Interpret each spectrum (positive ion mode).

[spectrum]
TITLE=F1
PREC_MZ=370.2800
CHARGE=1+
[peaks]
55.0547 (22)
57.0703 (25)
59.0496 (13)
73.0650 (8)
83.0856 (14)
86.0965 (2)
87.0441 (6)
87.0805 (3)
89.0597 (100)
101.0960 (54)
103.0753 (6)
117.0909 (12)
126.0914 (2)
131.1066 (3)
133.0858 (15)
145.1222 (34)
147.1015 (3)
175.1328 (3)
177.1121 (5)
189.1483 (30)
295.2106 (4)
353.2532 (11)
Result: C17H40NO7+; most likely C17H36O7 as [M+NH4]+. No structure assigned. Likely class: Organooxygen compounds. Confidence 0.97. Eluted at 238 s.
Chance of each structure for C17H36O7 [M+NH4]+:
CCCCOCCOCCOCCCOCCOCCOCCO (in silico), p=12%
CCCCOCCOCCOCCOCCCOCCOCCO (in silico), p=5%
CCCCCOCCOCCOCCOCCOCCOCCO, p=3%
something else, p=80%
Peak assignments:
55.0547: C4H7+
57.0703: C4H9+
59.0496: C3H7O+
73.0650: C4H9O+
83.0856: C6H11+
87.0441: C4H7O2+
89.0597: C4H9O2+
101.0960: C6H13O+
103.0753: C5H11O2+
117.0909: C6H13O2+
145.1222: C8H17O2+
177.1121: C8H17O4+
189.1483: C10H21O3+
353.2532: C17H37O7+ (NH3 lost)

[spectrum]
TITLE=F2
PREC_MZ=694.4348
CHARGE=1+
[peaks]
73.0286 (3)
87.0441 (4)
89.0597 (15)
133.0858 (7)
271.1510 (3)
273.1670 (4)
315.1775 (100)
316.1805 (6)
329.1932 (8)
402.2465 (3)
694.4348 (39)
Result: Not annotated. Eluted at 274 s.

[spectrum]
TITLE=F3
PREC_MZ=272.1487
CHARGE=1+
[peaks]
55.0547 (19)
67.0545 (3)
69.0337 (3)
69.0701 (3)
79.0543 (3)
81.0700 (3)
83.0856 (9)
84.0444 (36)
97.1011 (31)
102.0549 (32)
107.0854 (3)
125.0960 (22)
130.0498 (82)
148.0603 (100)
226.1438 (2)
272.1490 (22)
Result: Level 3: related to the [M+H-H2O]+ ion of 3-hydroxylauroyl glutamic acid, CCCCCCCCCC(O)CC(=O)NC(CCC(=O)O)C(=O)O, with -C4H8 (-56.0626 Da). That gives C13H22NO5+. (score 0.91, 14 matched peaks). Eluted at 210 s.
Peak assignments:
55.0547: C4H7+
67.0545: C5H7+
69.0701: C5H9+
79.0543: C6H7+
81.0700: C6H9+
83.0856: C6H11+
84.0444: C4H6NO+
97.1011: C7H13+
102.0549: C4H8NO2+
107.0854: C8H11+
125.0960: C8H13O+
130.0498: C5H8NO3+
148.0603: C5H10NO4+
226.1438: C12H20NO3+ (CH2O2 lost)
272.1490: C13H22NO5+ (precursor)

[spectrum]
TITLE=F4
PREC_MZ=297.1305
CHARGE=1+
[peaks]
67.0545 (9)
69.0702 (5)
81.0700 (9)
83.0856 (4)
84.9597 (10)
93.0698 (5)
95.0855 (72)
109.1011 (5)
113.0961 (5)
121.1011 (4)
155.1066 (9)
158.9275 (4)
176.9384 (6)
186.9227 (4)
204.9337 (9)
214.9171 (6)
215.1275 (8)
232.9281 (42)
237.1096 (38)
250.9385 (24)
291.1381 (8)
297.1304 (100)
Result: C13H22NaO6+; most likely C13H22O6 as [M+Na]+. No structure assigned. Likely class: Carboxylic acids and derivatives. Confidence 0.95. Eluted at 270 s.
Chance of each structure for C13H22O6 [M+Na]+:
2,2-bis(acetyloxymethyl)pentyl acetate, CCCC(COC(C)=O)(COC(C)=O)COC(C)=O, p=14%
4,7-diacetyloxyheptyl acetate, CC(=O)OCCCC(CCCOC(C)=O)OC(C)=O, p=6%
(3,5-diacetyloxy-2,4-dimethylpentyl) acetate, CC(=O)OCC(C)C(OC(C)=O)C(C)COC(C)=O, p=6%
CCCCC(OC(C)=O)C(COC(C)=O)OC(C)=O (in silico), p=6%
something else, p=68%
Peak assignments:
67.0545: C5H7+
69.0702: C5H9+
81.0700: C6H9+
83.0856: C6H11+
93.0698: C7H9+
95.0855: C7H11+
109.1011: C8H13+
113.0961: C7H13O+
121.1011: C9H13+
155.1066: C9H15O2+
215.1275: C11H19O4+ (C2H3NaO2 lost)
237.1096: C11H18NaO4+ (C2H4O2 lost)
297.1304: C13H22NaO6+ (precursor)

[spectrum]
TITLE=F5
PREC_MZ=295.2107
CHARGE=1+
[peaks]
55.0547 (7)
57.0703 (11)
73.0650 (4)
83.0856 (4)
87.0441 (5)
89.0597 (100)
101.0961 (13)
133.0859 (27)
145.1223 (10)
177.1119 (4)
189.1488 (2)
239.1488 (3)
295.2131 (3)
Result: The ion is C14H31O6+. Likely class: Organooxygen compounds. Confidence 1.00. Eluted at 214 s.
Peak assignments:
55.0547: C4H7+
57.0703: C4H9+
83.0856: C6H11+
87.0441: C4H7O2+
89.0597: C4H9O2+
101.0961: C6H13O+
145.1223: C8H17O2+
295.2131: C14H31O6+ (precursor)

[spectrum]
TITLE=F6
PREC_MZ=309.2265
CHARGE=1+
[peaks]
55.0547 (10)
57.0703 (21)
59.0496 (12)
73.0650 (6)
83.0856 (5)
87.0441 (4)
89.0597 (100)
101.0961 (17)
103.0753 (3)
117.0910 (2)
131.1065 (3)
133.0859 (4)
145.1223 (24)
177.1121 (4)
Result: C15H33O6+; most likely C15H32O6 as [M+H]+. No structure assigned. Likely class: Organooxygen compounds. Confidence 0.97. Eluted at 232 s.
Chance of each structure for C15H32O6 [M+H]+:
CCCCOCCOCCOCCOCCOCCCO (in silico), p=9%
CCCCOCCOCCOCCOCCOCC(C)O (in silico), p=6%
something else, p=85%
Peak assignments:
55.0547: C4H7+
57.0703: C4H9+
59.0496: C3H7O+
73.0650: C4H9O+
83.0856: C6H11+
89.0597: C4H9O2+
101.0961: C6H13O+
145.1223: C8H17O2+

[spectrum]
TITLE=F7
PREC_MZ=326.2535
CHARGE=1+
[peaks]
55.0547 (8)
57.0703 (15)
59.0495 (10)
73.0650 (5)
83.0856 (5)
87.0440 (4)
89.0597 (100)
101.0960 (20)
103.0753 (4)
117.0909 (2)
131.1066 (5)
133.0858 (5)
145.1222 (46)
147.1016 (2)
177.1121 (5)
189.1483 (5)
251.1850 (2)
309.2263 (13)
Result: C15H36NO6+; most likely C15H32O6 as [M+NH4]+. No structure assigned. Likely class: Organooxygen compounds. Confidence 0.97. Eluted at 232 s.
Chance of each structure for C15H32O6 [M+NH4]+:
CCCCOCCOCCOCCOCCOCCCO (in silico), p=9%
CCCCOCCOCCOCCOCCOCC(C)O (in silico), p=3%
something else, p=88%
Peak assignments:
55.0547: C4H7+
57.0703: C4H9+
59.0495: C3H7O+
73.0650: C4H9O+
83.0856: C6H11+
89.0597: C4H9O2+
101.0960: C6H13O+
103.0753: C5H11O2+
131.1066: C7H15O2+
145.1222: C8H17O2+
177.1121: C8H17O4+
309.2263: C15H33O6+ (NH3 lost)

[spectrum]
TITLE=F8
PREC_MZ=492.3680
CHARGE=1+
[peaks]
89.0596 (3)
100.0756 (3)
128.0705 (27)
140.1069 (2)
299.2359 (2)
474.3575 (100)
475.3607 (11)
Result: C29H50NO5+; most likely C29H49NO5 as [M+H]+. No structure assigned. Likely class: Steroids and steroid derivatives. Confidence 0.91. Eluted at 229 s.
Peak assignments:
128.0705: C6H10NO2+
474.3575: C29H48NO4+ (H2O lost)

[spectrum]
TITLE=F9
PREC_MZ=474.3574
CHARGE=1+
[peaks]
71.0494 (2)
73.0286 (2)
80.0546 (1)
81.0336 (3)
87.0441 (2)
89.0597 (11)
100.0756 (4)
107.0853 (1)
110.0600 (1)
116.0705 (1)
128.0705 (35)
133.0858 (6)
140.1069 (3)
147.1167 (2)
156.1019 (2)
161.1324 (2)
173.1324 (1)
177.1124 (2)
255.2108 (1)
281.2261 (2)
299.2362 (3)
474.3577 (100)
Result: The ion is C29H48NO4+. Confidence 0.93. May be an in-source fragment of F8. Eluted at 228 s.
Peak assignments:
71.0494: C4H7O+
73.0286: C3H5O2+
81.0336: C5H5O+
87.0441: C4H7O2+
100.0756: C5H10NO+
128.0705: C6H10NO2+
140.1069: C8H14NO+
147.1167: C11H15+
156.1019: C8H14NO2+
161.1324: C12H17+
281.2261: C21H29+
299.2362: C21H31O+
474.3577: C29H48NO4+ (precursor)

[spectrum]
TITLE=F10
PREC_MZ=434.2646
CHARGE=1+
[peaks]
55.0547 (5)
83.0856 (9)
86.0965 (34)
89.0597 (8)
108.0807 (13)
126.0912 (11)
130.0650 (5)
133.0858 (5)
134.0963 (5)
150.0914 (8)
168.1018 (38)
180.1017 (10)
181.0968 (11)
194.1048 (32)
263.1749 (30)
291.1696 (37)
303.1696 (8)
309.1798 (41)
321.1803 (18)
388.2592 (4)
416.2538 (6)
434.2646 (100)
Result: The ion is C23H36N3O5+. Confidence 0.98. Eluted at 226 s.
Peak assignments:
55.0547: C4H7+
83.0856: C6H11+
86.0965: C5H12N+
108.0807: C7H10N+
126.0912: C7H12NO+
130.0650: C9H8N+
134.0963: C9H12N+
150.0914: C9H12NO+
168.1018: C9H14NO2+
180.1017: C10H14NO2+
181.0968: C9H13N2O2+
194.1048: C10H14N2O2+•
263.1749: C15H23N2O2+
291.1696: C16H23N2O3+
303.1696: C17H23N2O3+
309.1798: C16H25N2O4+
321.1803: C17H25N2O4+
388.2592: C22H34N3O3+ (CH2O2 lost)
416.2538: C23H34N3O4+ (H2O lost)
434.2646: C23H36N3O5+ (precursor)

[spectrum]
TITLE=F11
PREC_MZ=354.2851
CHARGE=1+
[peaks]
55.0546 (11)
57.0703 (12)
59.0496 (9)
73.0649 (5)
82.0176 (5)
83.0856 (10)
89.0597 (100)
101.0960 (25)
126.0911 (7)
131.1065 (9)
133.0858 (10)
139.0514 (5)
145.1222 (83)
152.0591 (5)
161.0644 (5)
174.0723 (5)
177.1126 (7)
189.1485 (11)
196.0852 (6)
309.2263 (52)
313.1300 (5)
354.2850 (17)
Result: C17H40NO6+; most likely C17H36O6 as [M+NH4]+. No structure assigned. Likely class: Organooxygen compounds. Confidence 0.94. Eluted at 232 s.
Chance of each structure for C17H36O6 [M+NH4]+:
CCCCOCCOCCOCCOCCOCCOCCC, p=12%
something else, p=88%
Peak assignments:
55.0546: C4H7+
57.0703: C4H9+
59.0496: C3H7O+
73.0649: C4H9O+
83.0856: C6H11+
89.0597: C4H9O2+
101.0960: C6H13O+
131.1065: C7H15O2+
145.1222: C8H17O2+
177.1126: C8H17O4+
189.1485: C10H21O3+
309.2263: C15H33O6+ (C2H7N lost)
354.2850: C17H40NO6+ (precursor)

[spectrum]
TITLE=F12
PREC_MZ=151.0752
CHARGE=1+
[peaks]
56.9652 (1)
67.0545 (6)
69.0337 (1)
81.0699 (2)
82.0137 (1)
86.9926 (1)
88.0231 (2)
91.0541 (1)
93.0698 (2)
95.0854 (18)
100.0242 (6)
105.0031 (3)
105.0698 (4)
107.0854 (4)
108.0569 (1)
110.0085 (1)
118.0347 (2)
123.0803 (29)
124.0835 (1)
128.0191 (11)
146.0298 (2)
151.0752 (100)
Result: The ion is C9H11O2+. Confidence 1.00. Eluted at 255 s.
Peak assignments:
67.0545: C5H7+ (C4H4O2 lost)
69.0337: C4H5O+ (C5H6O lost)
81.0699: C6H9+ (C3H2O2 lost)
93.0698: C7H9+ (C2H2O2 lost)
95.0854: C7H11+ (C2O2 lost)
105.0698: C8H9+ (CH2O2 lost)
107.0854: C8H11+ (CO2 lost)
123.0803: C8H11O+ (CO lost)
151.0752: C9H11O2+ (precursor)

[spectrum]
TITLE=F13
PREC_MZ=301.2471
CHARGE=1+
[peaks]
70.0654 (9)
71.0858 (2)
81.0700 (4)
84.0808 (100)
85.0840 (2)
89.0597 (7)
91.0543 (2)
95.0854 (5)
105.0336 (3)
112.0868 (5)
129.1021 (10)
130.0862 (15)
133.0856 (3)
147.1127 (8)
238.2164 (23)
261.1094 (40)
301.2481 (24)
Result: C16H33N2O3+; most likely C16H32N2O3 as [M+H]+. No structure assigned. Likely class: Carboxylic acids and derivatives. Confidence 0.94. Eluted at 258 s.
Peak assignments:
70.0654: C4H8N+
84.0808: C5H10N+
95.0854: C7H11+
129.1021: C6H13N2O+
130.0862: C6H12NO2+
147.1127: C6H15N2O2+
238.2164: C15H28NO+ (CH5NO2 lost)
301.2481: C16H33N2O3+ (precursor)

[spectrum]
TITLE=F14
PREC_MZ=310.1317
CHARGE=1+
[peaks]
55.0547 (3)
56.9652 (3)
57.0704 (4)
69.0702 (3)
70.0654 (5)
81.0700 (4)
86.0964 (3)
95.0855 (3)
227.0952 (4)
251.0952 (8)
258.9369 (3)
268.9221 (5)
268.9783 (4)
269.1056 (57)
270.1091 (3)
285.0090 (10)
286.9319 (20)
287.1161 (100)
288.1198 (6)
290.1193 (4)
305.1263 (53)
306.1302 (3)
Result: Unknown. Eluted at 265 s.

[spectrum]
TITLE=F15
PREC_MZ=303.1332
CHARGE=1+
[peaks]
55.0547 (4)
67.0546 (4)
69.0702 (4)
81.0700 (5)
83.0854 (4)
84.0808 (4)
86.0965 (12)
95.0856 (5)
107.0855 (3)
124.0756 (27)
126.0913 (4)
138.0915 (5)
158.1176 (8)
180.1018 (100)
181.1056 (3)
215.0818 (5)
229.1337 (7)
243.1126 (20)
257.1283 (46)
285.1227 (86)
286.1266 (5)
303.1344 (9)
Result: C16H19N2O4+; most likely C16H18N2O4 as [M+H]+. No structure assigned. Confidence 0.84. Eluted at 235 s.
Peak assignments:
69.0702: C5H9+
81.0700: C6H9+
83.0854: C6H11+
86.0965: C5H12N+
95.0856: C7H11+
124.0756: C7H10NO+
138.0915: C8H12NO+
180.1018: C10H14NO2+
215.0818: C12H11N2O2+ (C4H8O2 lost)
229.1337: C14H17N2O+ (C2H2O3 lost)
243.1126: C14H15N2O2+ (C2H4O2 lost)
257.1283: C15H17N2O2+ (CH2O2 lost)
285.1227: C16H17N2O3+ (H2O lost)
303.1344: C16H19N2O4+ (precursor)

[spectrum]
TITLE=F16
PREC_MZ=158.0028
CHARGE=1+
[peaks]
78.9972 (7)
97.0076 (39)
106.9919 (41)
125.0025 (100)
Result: Not annotated. Eluted at 243 s.

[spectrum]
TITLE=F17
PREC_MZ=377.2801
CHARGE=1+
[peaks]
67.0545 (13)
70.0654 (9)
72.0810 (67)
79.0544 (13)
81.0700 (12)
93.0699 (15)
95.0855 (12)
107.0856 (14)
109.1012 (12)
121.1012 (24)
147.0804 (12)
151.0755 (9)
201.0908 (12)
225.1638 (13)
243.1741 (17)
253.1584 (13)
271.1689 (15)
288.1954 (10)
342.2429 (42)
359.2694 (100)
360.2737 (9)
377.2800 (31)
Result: C22H37N2O3+; most likely C22H36N2O3 as [M+H]+. No structure assigned. Confidence 0.95. Eluted at 271 s.
Peak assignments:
67.0545: C5H7+
70.0654: C4H8N+
72.0810: C4H10N+
79.0544: C6H7+
81.0700: C6H9+
93.0699: C7H9+
95.0855: C7H11+
107.0856: C8H11+
109.1012: C8H13+
121.1012: C9H13+
147.0804: C10H11O+
151.0755: C9H11O2+
201.0908: C13H13O2+
243.1741: C17H23O+
288.1954: C18H26NO2+ (C4H11NO lost)
342.2429: C22H32NO2+ (H2O + NH3 lost)
359.2694: C22H35N2O2+ (H2O lost)
377.2800: C22H37N2O3+ (precursor)

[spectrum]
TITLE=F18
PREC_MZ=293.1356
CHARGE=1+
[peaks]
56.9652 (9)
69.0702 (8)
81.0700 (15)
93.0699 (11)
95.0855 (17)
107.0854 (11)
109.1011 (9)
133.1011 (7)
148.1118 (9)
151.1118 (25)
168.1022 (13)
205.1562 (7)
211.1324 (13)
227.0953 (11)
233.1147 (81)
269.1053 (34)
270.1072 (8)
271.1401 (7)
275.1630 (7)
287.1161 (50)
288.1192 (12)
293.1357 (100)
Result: The ion is C14H22NaO5+. Confidence 0.97. Eluted at 263 s.
Chance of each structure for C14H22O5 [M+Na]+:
CC(=O)OC1OC2(C)CCC3C(C)CCCC13OO2, p=11%
something else, p=89%
Peak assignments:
69.0702: C5H9+
81.0700: C6H9+
93.0699: C7H9+
95.0855: C7H11+
107.0854: C8H11+
109.1011: C8H13+
151.1118: C10H15O+
205.1562: C12H22NaO+ (C2O4 lost)
211.1324: C12H19O3+ (C2H3NaO2 lost)
233.1147: C12H18NaO3+ (C2H4O2 lost)
293.1357: C14H22NaO5+ (precursor)

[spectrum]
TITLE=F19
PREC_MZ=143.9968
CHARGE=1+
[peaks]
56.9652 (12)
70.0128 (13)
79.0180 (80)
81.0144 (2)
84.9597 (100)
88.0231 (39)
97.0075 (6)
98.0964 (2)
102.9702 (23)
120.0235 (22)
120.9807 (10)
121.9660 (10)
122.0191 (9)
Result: Unknown. Eluted at 273 s.

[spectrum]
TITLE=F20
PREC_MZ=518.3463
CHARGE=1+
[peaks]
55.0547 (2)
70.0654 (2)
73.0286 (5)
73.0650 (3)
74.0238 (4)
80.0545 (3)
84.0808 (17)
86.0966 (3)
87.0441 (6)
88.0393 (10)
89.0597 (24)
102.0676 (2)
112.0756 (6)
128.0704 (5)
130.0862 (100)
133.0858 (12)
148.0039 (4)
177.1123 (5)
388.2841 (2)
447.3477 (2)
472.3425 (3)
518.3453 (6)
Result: Formula only (level 4): ion C30H48NO6+; adduct uncertain. Eluted at 256 s.
Peak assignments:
73.0286: C3H5O2+
84.0808: C5H10N+
87.0441: C4H7O2+
88.0393: C3H6NO2+
112.0756: C6H10NO+
128.0704: C6H10NO2+
130.0862: C6H12NO2+
518.3453: C30H48NO6+ (precursor)

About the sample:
Organism or sample type: Homo sapiens
Mass spectrometer: Q Exactive
Study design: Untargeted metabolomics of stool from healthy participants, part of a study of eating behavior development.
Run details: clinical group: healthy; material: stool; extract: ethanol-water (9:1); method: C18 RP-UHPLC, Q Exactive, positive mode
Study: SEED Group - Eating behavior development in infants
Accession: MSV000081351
